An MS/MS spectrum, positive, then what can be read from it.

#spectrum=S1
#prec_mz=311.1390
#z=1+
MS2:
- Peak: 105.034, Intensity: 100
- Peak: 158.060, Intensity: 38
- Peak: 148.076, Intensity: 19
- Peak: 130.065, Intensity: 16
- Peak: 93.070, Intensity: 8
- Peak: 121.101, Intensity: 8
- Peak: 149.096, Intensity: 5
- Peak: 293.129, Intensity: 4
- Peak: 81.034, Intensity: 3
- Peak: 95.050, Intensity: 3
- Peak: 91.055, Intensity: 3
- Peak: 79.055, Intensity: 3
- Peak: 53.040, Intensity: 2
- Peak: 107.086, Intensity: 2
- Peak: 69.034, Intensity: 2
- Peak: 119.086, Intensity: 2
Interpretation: C18H19N2O3+; most likely C18H18N2O3 as [M+H]+. No structure assigned. CE 27.5.
Peak formulas, by exact mass: 158.060 = C10H8NO+; 149.096 = C10H13O+; 148.076 = C9H10NO+; 130.065 = C9H8N+; 121.101 = C9H13+; 105.034 = C7H5O+; 93.070 = C7H9+
Candidates for C18H18N2O3 [M+H]+, with the chance of each: CN(CCC1(O)C(=O)Nc2ccccc21)C(=O)c1ccccc1 (in silico), p=13%; something else, p=87%

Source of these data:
Species named by the depositors: Citrus trifoliata
Acquired on: Q Exactive
Project: Reference metabolome of Citrus trifoliata, several tissues, redundant spectra removed
